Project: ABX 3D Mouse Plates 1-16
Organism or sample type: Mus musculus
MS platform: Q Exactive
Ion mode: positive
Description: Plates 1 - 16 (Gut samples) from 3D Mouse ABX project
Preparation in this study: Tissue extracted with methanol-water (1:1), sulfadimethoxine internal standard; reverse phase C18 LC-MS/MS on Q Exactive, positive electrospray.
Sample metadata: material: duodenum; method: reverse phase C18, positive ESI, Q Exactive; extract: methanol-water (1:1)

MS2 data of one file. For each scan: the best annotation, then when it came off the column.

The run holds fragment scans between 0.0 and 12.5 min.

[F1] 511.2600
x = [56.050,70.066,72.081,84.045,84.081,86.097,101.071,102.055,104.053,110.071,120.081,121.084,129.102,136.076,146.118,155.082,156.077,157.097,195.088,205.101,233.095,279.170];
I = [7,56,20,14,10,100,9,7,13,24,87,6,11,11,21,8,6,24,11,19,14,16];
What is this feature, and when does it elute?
C24H39N4O6S+; most likely C24H38N4O6S as [M+H]+. No structure assigned. Observed at 3.4 min.
Peak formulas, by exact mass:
- 56.050 C3H6N+
- 70.066 C4H8N+
- 72.081 C4H10N+
- 84.045 C4H6NO+
- 84.081 C5H10N+
- 86.097 C5H12N+
- 101.071 C4H9N2O+
- 102.055 C4H8NO2+
- 104.053 C4H10NS+
- 110.071 C5H8N3+
- 120.081 C8H10N+
- 136.076 C8H10NO+
- 146.118 C7H16NO2+
- 155.082 C7H11N2O2+
- 156.077 C6H10N3O2+
- 157.097 C7H13N2O2+
- 195.088 C8H11N4O2+
- 279.170 C15H23N2O3+

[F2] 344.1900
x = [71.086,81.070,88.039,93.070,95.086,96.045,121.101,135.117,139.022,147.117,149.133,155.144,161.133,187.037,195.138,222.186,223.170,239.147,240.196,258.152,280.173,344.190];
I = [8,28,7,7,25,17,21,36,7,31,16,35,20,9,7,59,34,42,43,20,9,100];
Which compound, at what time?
Ion formula C17H30NO4S+; adduct and structure open. Observed at 4.8 min.
Peak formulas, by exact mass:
- 71.086 C5H11+
- 81.070 C6H9+
- 88.039 C3H6NO2+
- 93.070 C7H9+
- 95.086 C7H11+
- 96.045 C5H6NO+
- 121.101 C9H13+
- 135.117 C10H15+
- 139.022 C7H7OS+
- 147.117 C11H15+ loss of C6H15NO4S
- 149.133 C11H17+ loss of C6H13NO4S
- 155.144 C10H19O+ loss of C7H11NO3S
- 161.133 C12H17+ loss of C5H13NO4S
- 195.138 C12H19O2+ loss of C5H11NO2S
- 222.186 C14H24NO+ loss of C3H6O3S
- 223.170 C14H23O2+ loss of C3H7NO2S
- 239.147 C14H23OS+ loss of C3H7NO3
- 240.196 C14H26NO2+ loss of C3H4O2S
- 258.152 C13H24NO2S+ loss of C4H6O2
- 280.173 C16H26NOS+ loss of CH2O2 + H2O
- 344.190 C17H30NO4S+ (precursor)

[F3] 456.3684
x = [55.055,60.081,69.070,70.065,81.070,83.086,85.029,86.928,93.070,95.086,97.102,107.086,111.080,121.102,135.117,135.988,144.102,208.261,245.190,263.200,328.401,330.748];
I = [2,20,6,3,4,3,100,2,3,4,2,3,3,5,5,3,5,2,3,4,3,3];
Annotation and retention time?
acylcarnitine; CAR 19:1;O; C26H49NO5; [M+H]+. Only the carbons, unsaturation and extra oxygens of the chain are known. Observed at 5.5 min.
Peak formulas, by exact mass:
- 60.081 C3H10N+
- 69.070 C5H9+
- 81.070 C6H9+
- 85.029 C4H5O2+
- 95.086 C7H11+
- 121.102 C9H13+
- 135.117 C10H15+
- 144.102 C7H14NO2+

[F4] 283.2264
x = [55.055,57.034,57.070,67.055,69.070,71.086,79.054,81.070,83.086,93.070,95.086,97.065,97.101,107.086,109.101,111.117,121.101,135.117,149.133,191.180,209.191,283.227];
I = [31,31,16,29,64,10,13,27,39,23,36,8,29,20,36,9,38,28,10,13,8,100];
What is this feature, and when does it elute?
Ion formula C17H31O3+; adduct and structure open. Likely class: Glycerolipids. Observed at 6.3 min.
Peak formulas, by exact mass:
- 55.055 C4H7+
- 57.034 C3H5O+
- 57.070 C4H9+
- 67.055 C5H7+
- 69.070 C5H9+
- 71.086 C5H11+
- 79.054 C6H7+
- 81.070 C6H9+
- 83.086 C6H11+
- 93.070 C7H9+ loss of C10H22O3
- 95.086 C7H11+ loss of C10H20O3
- 97.065 C6H9O+ loss of C11H22O2
- 97.101 C7H13+ loss of C10H18O3
- 107.086 C8H11+ loss of C9H20O3
- 109.101 C8H13+ loss of C9H18O3
- 111.117 C8H15+ loss of C9H16O3
- 121.101 C9H13+ loss of C8H18O3
- 135.117 C10H15+ loss of C7H16O3
- 149.133 C11H17+ loss of C6H14O3
- 191.180 C14H23+ loss of C3H8O3
- 209.191 C14H25O+ loss of C3H6O2
- 283.227 C17H31O3+ (precursor)

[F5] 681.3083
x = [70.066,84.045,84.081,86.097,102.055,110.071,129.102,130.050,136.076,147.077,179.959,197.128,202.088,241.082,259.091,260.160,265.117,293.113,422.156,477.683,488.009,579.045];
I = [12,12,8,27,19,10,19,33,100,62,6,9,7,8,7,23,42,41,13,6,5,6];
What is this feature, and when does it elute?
C30H45N6O12+; most likely C30H44N6O12 as [M+H]+. No structure assigned. Observed at 2.0 min.
Peak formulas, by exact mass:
- 70.066 C4H8N+
- 84.045 C4H6NO+
- 84.081 C5H10N+
- 86.097 C5H12N+
- 102.055 C4H8NO2+
- 110.071 C5H8N3+
- 130.050 C5H8NO3+
- 136.076 C8H10NO+
- 147.077 C5H11N2O3+
- 197.128 C10H17N2O2+
- 241.082 C10H13N2O5+
- 293.113 C14H17N2O5+
- 422.156 C19H24N3O8+

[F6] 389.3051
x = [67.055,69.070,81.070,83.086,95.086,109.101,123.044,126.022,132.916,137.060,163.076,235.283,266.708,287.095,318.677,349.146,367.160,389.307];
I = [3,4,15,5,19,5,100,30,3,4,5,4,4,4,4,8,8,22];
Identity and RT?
Ion formula C25H41O3+; adduct and structure open. Observed at 6.4 min.
Structure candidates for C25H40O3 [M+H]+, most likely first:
- 1-(3,5-dihydroxyphenyl)nonadec-10-en-2-one, CCCCCCCCC=CCCCCCCCC(=O)Cc1cc(O)cc(O)c1: 0.13
- not listed: 0.87
Peak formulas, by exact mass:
- 81.070 C6H9+
- 83.086 C6H11+
- 95.086 C7H11+
- 109.101 C8H13+
- 123.044 C7H7O2+
- 137.060 C8H9O2+
- 163.076 C10H11O2+
- 389.307 C25H41O3+ (precursor)

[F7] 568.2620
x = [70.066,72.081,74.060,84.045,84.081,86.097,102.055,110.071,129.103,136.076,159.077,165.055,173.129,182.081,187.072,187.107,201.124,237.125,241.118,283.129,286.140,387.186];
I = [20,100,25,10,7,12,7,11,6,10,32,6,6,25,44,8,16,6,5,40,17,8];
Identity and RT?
C25H38N5O10+; most likely C25H37N5O10 as [M+H]+. No structure assigned. Observed at 2.0 min.
Structure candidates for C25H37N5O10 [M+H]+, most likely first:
- CC(C)C(NC(=O)C(CCC(=O)O)NC(=O)CN)C(=O)NC(C(=O)NC(Cc1ccc(O)cc1)C(=O)O)C(C)O (in silico): 0.11
- not listed: 0.89
Peak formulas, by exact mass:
- 70.066 C4H8N+
- 72.081 C4H10N+
- 74.060 C3H8NO+
- 84.045 C4H6NO+
- 84.081 C5H10N+
- 86.097 C5H12N+
- 102.055 C4H8NO2+
- 110.071 C5H8N3+
- 136.076 C8H10NO+
- 159.077 C6H11N2O3+
- 165.055 C9H9O3+
- 173.129 C8H17N2O2+
- 182.081 C9H12NO3+
- 187.072 C7H11N2O4+
- 187.107 C8H15N2O3+
- 201.124 C9H17N2O3+
- 237.125 C12H17N2O3+
- 241.118 C11H17N2O4+
- 283.129 C13H19N2O5+
- 286.140 C12H20N3O5+

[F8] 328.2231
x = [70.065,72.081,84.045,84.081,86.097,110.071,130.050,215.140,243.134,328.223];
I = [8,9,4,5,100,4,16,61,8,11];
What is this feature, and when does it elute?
Level 3: related to the [M+H]+ ion of H-Ile-Pro-OH, CCC(C)C(N)C(=O)N1CCCC1C(=O)O, with +C5H9NO (+99.0684 Da). Formula C16H29N3O4, [M+H]+. Probably a valine-size residue added; the site is not known. Treat the relationship as a lead only. Observed at 1.4 min.
Peak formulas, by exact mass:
- 70.065 C4H8N+
- 72.081 C4H10N+
- 84.045 C4H6NO+
- 86.097 C5H12N+
- 215.140 C10H19N2O3+ loss of C6H11NO
- 328.223 C16H30N3O4+ (precursor)

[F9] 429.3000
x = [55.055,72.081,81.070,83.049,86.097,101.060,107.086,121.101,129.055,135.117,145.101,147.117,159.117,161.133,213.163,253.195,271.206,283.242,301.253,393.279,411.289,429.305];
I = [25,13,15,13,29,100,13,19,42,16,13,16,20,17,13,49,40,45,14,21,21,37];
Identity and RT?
Formula only (level 4): ion C27H41O4+; adduct uncertain. Observed at 4.5 min.
Peak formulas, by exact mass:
- 55.055 C4H7+
- 81.070 C6H9+
- 83.049 C5H7O+
- 101.060 C5H9O2+
- 107.086 C8H11+
- 121.101 C9H13+
- 129.055 C6H9O3+
- 135.117 C10H15+
- 145.101 C11H13+
- 147.117 C11H15+
- 159.117 C12H15+
- 161.133 C12H17+
- 213.163 C16H21+
- 253.195 C19H25+ loss of C8H16O4
- 271.206 C19H27O+ loss of C8H14O3
- 283.242 C21H31+ loss of C6H10O4
- 301.253 C21H33O+ loss of C6H8O3
- 393.279 C27H37O2+ loss of 2 H2O
- 411.289 C27H39O3+ loss of H2O
- 429.305 C27H41O4+ (precursor)

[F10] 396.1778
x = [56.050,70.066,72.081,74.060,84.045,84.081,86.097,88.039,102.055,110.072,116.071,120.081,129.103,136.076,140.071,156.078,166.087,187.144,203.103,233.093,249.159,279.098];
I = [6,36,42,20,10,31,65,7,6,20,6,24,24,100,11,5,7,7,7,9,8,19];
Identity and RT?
C18H26N3O7+; most likely C18H25N3O7 as [M+H]+. No structure assigned. Observed at 1.8 min.
Structure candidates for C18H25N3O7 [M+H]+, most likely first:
- Thr-Glu-Phe, CC(O)C(N)C(=O)NC(CCC(=O)O)C(=O)NC(Cc1ccccc1)C(=O)O: 0.54
- Glu-Thr-Phe, CC(O)C(NC(=O)C(N)CCC(=O)O)C(=O)NC(Cc1ccccc1)C(=O)O: 0.06
- not listed: 0.40
Peak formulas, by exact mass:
- 56.050 C3H6N+
- 70.066 C4H8N+
- 72.081 C4H10N+
- 74.060 C3H8NO+
- 84.045 C4H6NO+
- 84.081 C5H10N+
- 86.097 C5H12N+
- 88.039 C3H6NO2+
- 102.055 C4H8NO2+
- 110.072 C5H8N3+
- 116.071 C5H10NO2+
- 120.081 C8H10N+
- 136.076 C8H10NO+
- 140.071 C7H10NO2+
- 156.078 C6H10N3O2+
- 166.087 C9H12NO2+
- 187.144 C9H19N2O2+
- 203.103 C8H15N2O4+ loss of C10H11NO3
- 233.093 C12H13N2O3+ loss of C6H13NO4
- 249.159 C14H21N2O2+ loss of C4H5NO5
- 279.098 C13H15N2O5+ loss of C5H11NO2

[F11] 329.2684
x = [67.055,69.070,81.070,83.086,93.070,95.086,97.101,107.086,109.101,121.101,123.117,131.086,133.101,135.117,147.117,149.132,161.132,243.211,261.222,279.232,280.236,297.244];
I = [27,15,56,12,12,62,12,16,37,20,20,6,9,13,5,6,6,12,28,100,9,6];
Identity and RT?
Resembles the [M+H-H2O]+ spectrum of FA 18:1;O methyl ester (m/z 295.2632); the precursor differs by +H2O2. Ion formula C19H37O4+. Treat the relationship as a lead only. Observed at 5.0 min.
Peak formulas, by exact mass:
- 67.055 C5H7+
- 69.070 C5H9+
- 81.070 C6H9+
- 83.086 C6H11+
- 93.070 C7H9+
- 95.086 C7H11+
- 97.101 C7H13+
- 107.086 C8H11+
- 109.101 C8H13+
- 121.101 C9H13+
- 123.117 C9H15+
- 133.101 C10H13+ loss of C9H24O4
- 135.117 C10H15+ loss of C9H22O4
- 147.117 C11H15+ loss of C8H22O4
- 149.132 C11H17+ loss of C8H20O4
- 161.132 C12H17+ loss of C7H20O4
- 279.232 C18H31O2+ loss of CH6O2
- 297.244 C18H33O3+ loss of CH4O
